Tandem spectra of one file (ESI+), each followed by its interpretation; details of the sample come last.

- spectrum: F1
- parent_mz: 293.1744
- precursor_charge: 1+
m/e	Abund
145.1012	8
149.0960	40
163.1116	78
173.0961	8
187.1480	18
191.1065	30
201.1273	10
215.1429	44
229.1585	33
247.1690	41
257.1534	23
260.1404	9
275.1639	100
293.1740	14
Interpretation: Ion C17H25O4+, likely [M+H]+ of C17H24O4; structure open. Elutes at 568 s.
Annotated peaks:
293.1740 C17H25O4+ (precursor)
275.1639 C17H23O3+
257.1534 C17H21O2+
247.1690 C16H23O2+
229.1585 C16H21O+
215.1429 C15H19O+
201.1273 C14H17O+
191.1065 C12H15O2+
187.1480 C14H19+
173.0961 C12H13O+
163.1116 C11H15O+
149.0960 C10H13O+

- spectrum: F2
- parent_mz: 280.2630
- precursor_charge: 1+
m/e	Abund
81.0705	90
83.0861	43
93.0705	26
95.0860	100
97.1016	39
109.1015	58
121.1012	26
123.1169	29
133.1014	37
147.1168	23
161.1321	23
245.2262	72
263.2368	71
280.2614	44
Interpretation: The ion is C18H34NO+. Elutes at 623 s.
Annotated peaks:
280.2614 C18H34NO+ (precursor)
263.2368 C18H31O+
245.2262 C18H29+
147.1168 C11H15+
123.1169 C9H15+
121.1012 C9H13+
109.1015 C8H13+
97.1016 C7H13+
95.0860 C7H11+
93.0705 C7H9+
83.0861 C6H11+
81.0705 C6H9+

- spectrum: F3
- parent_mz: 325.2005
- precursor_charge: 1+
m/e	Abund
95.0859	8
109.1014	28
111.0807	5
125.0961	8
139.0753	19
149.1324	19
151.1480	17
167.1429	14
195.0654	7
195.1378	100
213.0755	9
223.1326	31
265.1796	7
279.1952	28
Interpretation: The ion is C18H29O5+. Elutes at 583 s.
Annotated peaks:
279.1952 C17H27O3+
265.1796 C16H25O3+
223.1326 C13H19O3+
213.0755 C10H13O5+
195.1378 C12H19O2+
195.0654 C10H11O4+
167.1429 C11H19O+
151.1480 C11H19+
149.1324 C11H17+
139.0753 C8H11O2+
125.0961 C8H13O+
111.0807 C7H11O+
109.1014 C8H13+
95.0859 C7H11+

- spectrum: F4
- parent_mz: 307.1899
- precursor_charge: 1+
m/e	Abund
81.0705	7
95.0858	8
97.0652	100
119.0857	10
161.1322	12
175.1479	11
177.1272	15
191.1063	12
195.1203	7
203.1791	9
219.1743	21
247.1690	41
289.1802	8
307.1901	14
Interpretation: The ion is C18H27O4+. Elutes at 598 s.
Annotated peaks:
307.1901 C18H27O4+ (precursor)
289.1802 C18H25O3+
247.1690 C16H23O2+
219.1743 C15H23O+
203.1791 C15H23+
191.1063 C12H15O2+
177.1272 C12H17O+
175.1479 C13H19+
161.1322 C12H17+
119.0857 C9H11+
97.0652 C6H9O+
95.0858 C7H11+
81.0705 C6H9+

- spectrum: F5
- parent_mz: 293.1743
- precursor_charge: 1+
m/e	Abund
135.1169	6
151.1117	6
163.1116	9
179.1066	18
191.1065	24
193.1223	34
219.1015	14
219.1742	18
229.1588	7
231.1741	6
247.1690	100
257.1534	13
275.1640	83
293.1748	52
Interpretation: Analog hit: a known compound | CC(C(=O)O)=C1CCC2(C)CCC(=O)C(C)C2C1=O | [M+H]+ | delta +28.0313 | +C2H4. 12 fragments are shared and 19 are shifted. That gives C17H24O4 ([M+H]+). The formula is firmer than the structure. Elutes at 583 s.
Annotated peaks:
293.1748 C17H25O4+ (precursor)
275.1640 C17H23O3+
257.1534 C17H21O2+
247.1690 C16H23O2+
229.1588 C16H21O+
219.1742 C15H23O+
191.1065 C12H15O2+
179.1066 C11H15O2+
163.1116 C11H15O+
151.1117 C10H15O+
135.1169 C10H15+

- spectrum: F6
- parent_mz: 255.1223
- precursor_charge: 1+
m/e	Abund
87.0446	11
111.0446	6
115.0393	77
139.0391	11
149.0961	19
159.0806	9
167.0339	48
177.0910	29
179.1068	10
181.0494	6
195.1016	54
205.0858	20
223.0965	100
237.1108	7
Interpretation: Ion C13H19O5+, likely [M+H]+ of C13H18O5; structure open. Elutes at 586 s.
Annotated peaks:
223.0965 C12H15O4+
205.0858 C12H13O3+
195.1016 C11H15O3+
181.0494 C9H9O4+
179.1068 C11H15O2+
177.0910 C11H13O2+
167.0339 C8H7O4+
159.0806 C11H11O+
149.0961 C10H13O+
139.0391 C7H7O3+
115.0393 C5H7O3+
111.0446 C6H7O2+
87.0446 C4H7O2+

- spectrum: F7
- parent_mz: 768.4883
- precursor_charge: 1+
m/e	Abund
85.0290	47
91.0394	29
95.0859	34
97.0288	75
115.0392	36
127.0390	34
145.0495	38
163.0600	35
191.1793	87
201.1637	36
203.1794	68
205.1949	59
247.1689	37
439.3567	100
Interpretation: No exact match. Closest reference: Zingibroside R1, CC1(C)CCC2(C(=O)O)CCC3(C)C(=CCC4C5(C)CCC(OC6OC(C(=O)O)C(O)C(O)C6OC6OC(CO)C(O)C(O)C6O)C(C)(C)C5CCC43C)C2C1 ([M+NH4]+ 812.4791), shifted by -43.9898 (-CO2). (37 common, 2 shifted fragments) Formula C41H66O12, [M+NH4]+. Suggests a carboxyl group missing. Treat the relationship as a lead only. Elutes at 585 s.
Annotated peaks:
439.3567 C30H47O2+
247.1689 C16H23O2+
205.1949 C15H25+
203.1794 C15H23+
201.1637 C15H21+
191.1793 C14H23+
163.0600 C6H11O5+
145.0495 C6H9O4+
127.0390 C6H7O3+
115.0392 C5H7O3+
97.0288 C5H5O2+
95.0859 C7H11+
85.0290 C4H5O2+

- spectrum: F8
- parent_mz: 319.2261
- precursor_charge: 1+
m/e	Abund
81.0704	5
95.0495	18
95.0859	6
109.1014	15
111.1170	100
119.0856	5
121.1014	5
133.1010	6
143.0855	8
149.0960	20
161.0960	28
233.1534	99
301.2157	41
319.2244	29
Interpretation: The ion is C20H31O3+. Elutes at 628 s.
Annotated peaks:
319.2244 C20H31O3+ (precursor)
301.2157 C20H29O2+
233.1534 C15H21O2+
161.0960 C11H13O+
149.0960 C10H13O+
143.0855 C11H11+
121.1014 C9H13+
119.0856 C9H11+
111.1170 C8H15+
109.1014 C8H13+
95.0859 C7H11+
95.0495 C6H7O+
81.0704 C6H9+

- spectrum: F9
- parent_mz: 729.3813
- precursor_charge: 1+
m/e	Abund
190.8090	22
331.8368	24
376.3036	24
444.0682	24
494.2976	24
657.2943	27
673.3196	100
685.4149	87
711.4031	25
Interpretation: Unknown. Elutes at 626 s.

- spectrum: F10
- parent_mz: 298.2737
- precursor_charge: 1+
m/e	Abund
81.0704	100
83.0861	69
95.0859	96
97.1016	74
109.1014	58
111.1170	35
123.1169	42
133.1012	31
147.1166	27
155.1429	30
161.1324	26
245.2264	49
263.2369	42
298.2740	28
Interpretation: The ion is C18H36NO2+. Elutes at 563 s.
Annotated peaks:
298.2740 C18H36NO2+ (precursor)
263.2369 C18H31O+
245.2264 C18H29+
161.1324 C12H17+
155.1429 C10H19O+
147.1166 C11H15+
123.1169 C9H15+
111.1170 C8H15+
109.1014 C8H13+
97.1016 C7H13+
95.0859 C7H11+
83.0861 C6H11+
81.0704 C6H9+

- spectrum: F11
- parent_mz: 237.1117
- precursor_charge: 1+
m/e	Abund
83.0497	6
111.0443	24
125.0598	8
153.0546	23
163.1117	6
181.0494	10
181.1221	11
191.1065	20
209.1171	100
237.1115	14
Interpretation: The ion is C13H17O4+. Elutes at 600 s.
Annotated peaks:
237.1115 C13H17O4+ (precursor)
209.1171 C12H17O3+
191.1065 C12H15O2+
181.1221 C11H17O2+
181.0494 C9H9O4+
163.1117 C11H15O+
153.0546 C8H9O3+
125.0598 C7H9O2+
111.0443 C6H7O2+
83.0497 C5H7O+

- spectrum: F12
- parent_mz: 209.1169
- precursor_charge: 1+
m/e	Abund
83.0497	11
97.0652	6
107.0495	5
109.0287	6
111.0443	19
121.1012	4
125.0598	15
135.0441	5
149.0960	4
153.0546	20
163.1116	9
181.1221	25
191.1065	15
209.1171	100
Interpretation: The ion is C12H17O3+. Co-elutes with F11, which gives this ion as a fragment: possibly formed in the source. Elutes at 600 s.
Annotated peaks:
209.1171 C12H17O3+ (precursor)
191.1065 C12H15O2+
181.1221 C11H17O2+
163.1116 C11H15O+
153.0546 C8H9O3+
149.0960 C10H13O+
135.0441 C8H7O2+
125.0598 C7H9O2+
121.1012 C9H13+
111.0443 C6H7O2+
109.0287 C6H5O2+
107.0495 C7H7O+
97.0652 C6H9O+
83.0497 C5H7O+

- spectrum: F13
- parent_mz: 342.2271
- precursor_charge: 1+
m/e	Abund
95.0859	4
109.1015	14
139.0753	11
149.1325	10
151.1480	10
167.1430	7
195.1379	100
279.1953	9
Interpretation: The ion is C18H32NO5+. Elutes at 584 s.
Annotated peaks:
279.1953 C17H27O3+
195.1379 C12H19O2+
167.1430 C11H19O+
151.1480 C11H19+
149.1325 C11H17+
139.0753 C8H11O2+
109.1015 C8H13+
95.0859 C7H11+

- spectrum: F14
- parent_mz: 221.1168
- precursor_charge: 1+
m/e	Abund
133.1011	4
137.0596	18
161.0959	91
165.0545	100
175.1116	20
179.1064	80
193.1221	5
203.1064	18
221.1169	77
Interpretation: The ion is C13H17O3+. Elutes at 617 s.
Annotated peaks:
221.1169 C13H17O3+ (precursor)
203.1064 C13H15O2+
193.1221 C12H17O2+
179.1064 C11H15O2+
175.1116 C12H15O+
165.0545 C9H9O3+
161.0959 C11H13O+
137.0596 C8H9O2+

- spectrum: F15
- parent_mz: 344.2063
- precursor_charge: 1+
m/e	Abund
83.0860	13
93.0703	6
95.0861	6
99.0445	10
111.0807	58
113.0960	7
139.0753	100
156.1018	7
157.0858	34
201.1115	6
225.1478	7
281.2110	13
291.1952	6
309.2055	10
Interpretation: The ion is C17H30NO6+. Elutes at 559 s.
Annotated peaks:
201.1115 C10H17O4+
157.0858 C8H13O3+
156.1018 C8H14NO2+
139.0753 C8H11O2+
113.0960 C7H13O+
111.0807 C7H11O+
99.0445 C5H7O2+
95.0861 C7H11+
93.0703 C7H9+
83.0860 C6H11+

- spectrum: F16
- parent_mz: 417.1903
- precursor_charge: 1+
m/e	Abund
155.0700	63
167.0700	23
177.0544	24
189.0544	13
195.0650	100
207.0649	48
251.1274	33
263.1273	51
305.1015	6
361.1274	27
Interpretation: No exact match. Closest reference: Arzanol, CCc1oc(=O)c(Cc2c(O)c(CC=C(C)C)c(O)c(C(C)=O)c2O)c(O)c1C ([M+H]+ 403.1751), shifted by +14.0157 (+CH2). (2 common, 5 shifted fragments) That gives C23H28O7 ([M+H]+). Treat the relationship as a lead only. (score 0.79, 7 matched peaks). Elutes at 638 s.
Annotated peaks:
305.1015 C16H17O6+
263.1273 C15H19O4+
251.1274 C14H19O4+
207.0649 C11H11O4+
195.0650 C10H11O4+
167.0700 C9H11O3+
155.0700 C8H11O3+

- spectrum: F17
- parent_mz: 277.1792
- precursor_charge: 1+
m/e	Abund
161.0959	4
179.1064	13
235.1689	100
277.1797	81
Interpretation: The ion is C17H25O3+. Elutes at 642 s.
Chance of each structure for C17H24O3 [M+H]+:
CC(=O)OC=C1C=C(C(C)(C)C)C(=O)C(C(C)(C)C)=C1 (26%)
(3,6-ditert-butyl-2-formylphenyl) acetate, CC(=O)Oc1c(C(C)(C)C)ccc(C(C)(C)C)c1C=O (3%)
not listed (71%)
Annotated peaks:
277.1797 C17H25O3+ (precursor)
235.1689 C15H23O2+
179.1064 C11H15O2+
161.0959 C11H13O+

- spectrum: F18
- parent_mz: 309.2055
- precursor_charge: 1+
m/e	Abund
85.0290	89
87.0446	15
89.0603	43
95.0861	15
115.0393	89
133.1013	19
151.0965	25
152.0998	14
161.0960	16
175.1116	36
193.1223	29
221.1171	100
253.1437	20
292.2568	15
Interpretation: The ion is C18H29O4+. Elutes at 617 s.
Annotated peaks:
253.1437 C14H21O4+
221.1171 C13H17O3+
193.1223 C12H17O2+
175.1116 C12H15O+
161.0960 C11H13O+
151.0965 C6H15O4+
115.0393 C5H7O3+
95.0861 C7H11+
87.0446 C4H7O2+
85.0290 C4H5O2+

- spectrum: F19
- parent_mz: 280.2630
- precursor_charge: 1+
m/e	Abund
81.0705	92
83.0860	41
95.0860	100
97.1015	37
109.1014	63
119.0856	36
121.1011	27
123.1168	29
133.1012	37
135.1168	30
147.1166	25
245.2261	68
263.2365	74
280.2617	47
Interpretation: The ion is C18H34NO+. Elutes at 610 s.
Annotated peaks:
280.2617 C18H34NO+ (precursor)
263.2365 C18H31O+
245.2261 C18H29+
147.1166 C11H15+
135.1168 C10H15+
123.1168 C9H15+
121.1011 C9H13+
119.0856 C9H11+
109.1014 C8H13+
97.1015 C7H13+
95.0860 C7H11+
83.0860 C6H11+
81.0705 C6H9+

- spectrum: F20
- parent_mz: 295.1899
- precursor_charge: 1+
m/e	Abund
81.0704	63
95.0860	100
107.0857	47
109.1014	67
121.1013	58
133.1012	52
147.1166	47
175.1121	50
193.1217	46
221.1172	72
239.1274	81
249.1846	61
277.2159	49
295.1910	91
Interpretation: The ion is C17H27O4+. Elutes at 610 s.
Annotated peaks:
295.1910 C17H27O4+ (precursor)
249.1846 C16H25O2+
239.1274 C13H19O4+
221.1172 C13H17O3+
193.1217 C12H17O2+
175.1121 C12H15O+
147.1166 C11H15+
121.1013 C9H13+
109.1014 C8H13+
107.0857 C8H11+
95.0860 C7H11+
81.0704 C6H9+

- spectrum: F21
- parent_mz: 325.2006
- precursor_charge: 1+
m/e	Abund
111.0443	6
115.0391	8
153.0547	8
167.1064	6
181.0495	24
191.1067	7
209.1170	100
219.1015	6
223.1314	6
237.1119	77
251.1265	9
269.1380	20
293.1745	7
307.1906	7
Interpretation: Tentative composition C18H29O5+. Elutes at 612 s.
Annotated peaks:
307.1906 C18H27O4+
293.1745 C17H25O4+
269.1380 C14H21O5+
237.1119 C13H17O4+
209.1170 C12H17O3+
191.1067 C12H15O2+
181.0495 C9H9O4+
167.1064 C10H15O2+
153.0547 C8H9O3+
115.0391 C5H7O3+
111.0443 C6H7O2+

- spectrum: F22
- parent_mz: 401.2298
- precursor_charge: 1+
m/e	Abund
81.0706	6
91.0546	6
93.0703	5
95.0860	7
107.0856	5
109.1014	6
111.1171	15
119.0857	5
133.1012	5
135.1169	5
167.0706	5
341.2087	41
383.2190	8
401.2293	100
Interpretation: Ion C22H34NaO5+, likely [M+Na]+ of C22H34O5; structure open. Elutes at 596 s.
Annotated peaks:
401.2293 C22H34NaO5+ (precursor)
383.2190 C22H32NaO4+
341.2087 C20H30NaO3+
167.0706 C9H11O3+
135.1169 C10H15+
119.0857 C9H11+
111.1171 C8H15+
109.1014 C8H13+
107.0856 C8H11+
95.0860 C7H11+
93.0703 C7H9+
91.0546 C7H7+
81.0706 C6H9+

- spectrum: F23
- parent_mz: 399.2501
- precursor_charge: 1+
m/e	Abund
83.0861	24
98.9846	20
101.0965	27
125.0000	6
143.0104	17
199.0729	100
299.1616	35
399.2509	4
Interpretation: Tri(butoxyethyl)phosphate, C18H39O7P, [M+H]+, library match (level 2). SMILES CCCCOCCOP(=O)(OCCOCCCC)OCCOCCCC. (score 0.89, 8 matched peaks). Elutes at 622 s.
Annotated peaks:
399.2509 C18H40O7P+ (precursor)
299.1616 C12H28O6P+ (*OP(=O)(OCCOCCCC)OCCOCCCC)
199.0729 C6H16O5P+
143.0104 C2H8O5P+
125.0000 C2H6O4P+
101.0965 C6H13O+ (*CCOCCCC)
98.9846 H4O4P+
83.0861 C6H11+

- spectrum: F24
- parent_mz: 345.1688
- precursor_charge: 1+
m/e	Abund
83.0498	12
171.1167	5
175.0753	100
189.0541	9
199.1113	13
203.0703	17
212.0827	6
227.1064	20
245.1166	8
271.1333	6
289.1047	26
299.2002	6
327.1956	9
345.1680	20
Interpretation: The ion is C20H25O5+. Elutes at 561 s.
Annotated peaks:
345.1680 C20H25O5+ (precursor)
271.1333 C17H19O3+
227.1064 C15H15O2+
203.0703 C12H11O3+
199.1113 C14H15O+
189.0541 C11H9O3+
175.0753 C11H11O2+
171.1167 C13H15+
83.0498 C5H7O+

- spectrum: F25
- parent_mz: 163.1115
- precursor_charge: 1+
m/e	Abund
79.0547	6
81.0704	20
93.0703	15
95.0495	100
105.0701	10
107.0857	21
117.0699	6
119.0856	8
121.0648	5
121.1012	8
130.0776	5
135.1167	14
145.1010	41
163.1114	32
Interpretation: The ion is C11H15O+. Elutes at 641 s.
Annotated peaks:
163.1114 C11H15O+ (precursor)
135.1167 C10H15+
121.1012 C9H13+
121.0648 C8H9O+
119.0856 C9H11+
117.0699 C9H9+
107.0857 C8H11+
105.0701 C8H9+
95.0495 C6H7O+
93.0703 C7H9+
81.0704 C6H9+
79.0547 C6H7+

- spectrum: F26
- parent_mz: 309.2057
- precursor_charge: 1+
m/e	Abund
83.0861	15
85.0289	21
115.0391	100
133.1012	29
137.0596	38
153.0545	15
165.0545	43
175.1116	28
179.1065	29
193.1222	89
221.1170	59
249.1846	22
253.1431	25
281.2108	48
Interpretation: The ion is C18H29O4+. Elutes at 611 s.
Annotated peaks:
281.2108 C17H29O3+
253.1431 C14H21O4+
249.1846 C16H25O2+
221.1170 C13H17O3+
193.1222 C12H17O2+
179.1065 C11H15O2+
175.1116 C12H15O+
165.0545 C9H9O3+
153.0545 C8H9O3+
137.0596 C8H9O2+
115.0391 C5H7O3+
85.0289 C4H5O2+
83.0861 C6H11+

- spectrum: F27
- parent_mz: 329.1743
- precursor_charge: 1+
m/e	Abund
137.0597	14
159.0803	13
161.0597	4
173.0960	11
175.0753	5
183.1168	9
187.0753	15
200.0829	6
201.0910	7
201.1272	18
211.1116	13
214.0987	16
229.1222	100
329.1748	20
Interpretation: The ion is C20H25O4+. Likely class: Prenol lipids. Elutes at 629 s.
Annotated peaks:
329.1748 C20H25O4+ (precursor)
229.1222 C15H17O2+
214.0987 C14H14O2+•
211.1116 C15H15O+
201.1272 C14H17O+
201.0910 C13H13O2+
187.0753 C12H11O2+
183.1168 C14H15+
175.0753 C11H11O2+
173.0960 C12H13O+
161.0597 C10H9O2+
159.0803 C11H11O+
137.0597 C8H9O2+

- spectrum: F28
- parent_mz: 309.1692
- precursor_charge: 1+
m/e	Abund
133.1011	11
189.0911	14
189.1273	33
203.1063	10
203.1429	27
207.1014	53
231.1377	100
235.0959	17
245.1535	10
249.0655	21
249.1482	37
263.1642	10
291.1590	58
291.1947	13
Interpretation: Ion C17H25O5+, likely [M+H]+ of C17H24O5; structure open. Elutes at 560 s.
Annotated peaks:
291.1590 C17H23O4+
263.1642 C16H23O3+
249.1482 C15H21O3+
245.1535 C16H21O2+
235.0959 C13H15O4+
231.1377 C15H19O2+
207.1014 C12H15O3+
203.1429 C14H19O+
203.1063 C13H15O2+
189.1273 C13H17O+
189.0911 C12H13O2+

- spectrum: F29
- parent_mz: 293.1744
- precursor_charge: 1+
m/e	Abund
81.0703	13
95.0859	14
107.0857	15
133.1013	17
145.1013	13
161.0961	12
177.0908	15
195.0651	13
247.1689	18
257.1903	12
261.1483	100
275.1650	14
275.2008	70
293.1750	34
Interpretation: The ion is C17H25O4+. Elutes at 591 s.
Annotated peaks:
293.1750 C17H25O4+ (precursor)
275.1650 C17H23O3+
261.1483 C16H21O3+
247.1689 C16H23O2+
195.0651 C10H11O4+
177.0908 C11H13O2+
161.0961 C11H13O+
107.0857 C8H11+
95.0859 C7H11+
81.0703 C6H9+

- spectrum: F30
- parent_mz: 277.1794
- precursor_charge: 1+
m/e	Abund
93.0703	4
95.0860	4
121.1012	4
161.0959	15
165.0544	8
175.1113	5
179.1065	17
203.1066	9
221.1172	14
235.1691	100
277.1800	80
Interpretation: The ion is C17H25O3+. Elutes at 624 s.
Annotated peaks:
277.1800 C17H25O3+ (precursor)
235.1691 C15H23O2+
221.1172 C13H17O3+
203.1066 C13H15O2+
179.1065 C11H15O2+
175.1113 C12H15O+
165.0544 C9H9O3+
161.0959 C11H13O+
121.1012 C9H13+
95.0860 C7H11+
93.0703 C7H9+

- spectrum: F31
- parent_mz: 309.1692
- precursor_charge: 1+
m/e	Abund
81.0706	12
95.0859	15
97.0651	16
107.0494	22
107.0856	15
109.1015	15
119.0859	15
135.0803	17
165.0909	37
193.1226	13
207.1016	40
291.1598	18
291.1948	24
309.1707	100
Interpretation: The ion is C17H25O5+. Elutes at 575 s.
Annotated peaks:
309.1707 C17H25O5+ (precursor)
291.1598 C17H23O4+
207.1016 C12H15O3+
193.1226 C12H17O2+
165.0909 C10H13O2+
119.0859 C9H11+
109.1015 C8H13+
107.0856 C8H11+
107.0494 C7H7O+
97.0651 C6H9O+
95.0859 C7H11+
81.0706 C6H9+

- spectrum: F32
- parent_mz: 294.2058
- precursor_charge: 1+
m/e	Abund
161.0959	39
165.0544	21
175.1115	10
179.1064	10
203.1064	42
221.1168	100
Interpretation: The ion is C17H28NO3+. Likely class: Benzene and substituted derivatives. Elutes at 617 s.
Annotated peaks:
221.1168 C13H17O3+
179.1064 C11H15O2+
175.1115 C12H15O+
165.0544 C9H9O3+
161.0959 C11H13O+

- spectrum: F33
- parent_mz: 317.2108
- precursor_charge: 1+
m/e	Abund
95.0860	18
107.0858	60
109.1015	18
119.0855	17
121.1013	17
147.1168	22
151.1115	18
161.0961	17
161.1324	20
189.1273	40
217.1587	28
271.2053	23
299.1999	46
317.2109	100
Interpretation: The ion is C20H29O3+. Elutes at 594 s.
Annotated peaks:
317.2109 C20H29O3+ (precursor)
271.2053 C19H27O+
217.1587 C15H21O+
189.1273 C13H17O+
161.1324 C12H17+
161.0961 C11H13O+
151.1115 C10H15O+
147.1168 C11H15+
121.1013 C9H13+
119.0855 C9H11+
109.1015 C8H13+
107.0858 C8H11+
95.0860 C7H11+

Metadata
Source given for the study: environmental samples
Mass spectrometer: Q Exactive
Preparation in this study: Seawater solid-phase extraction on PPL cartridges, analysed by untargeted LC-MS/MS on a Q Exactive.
Run details: material: coastal sea water DOM; extract: PPL solid-phase extraction
Dataset: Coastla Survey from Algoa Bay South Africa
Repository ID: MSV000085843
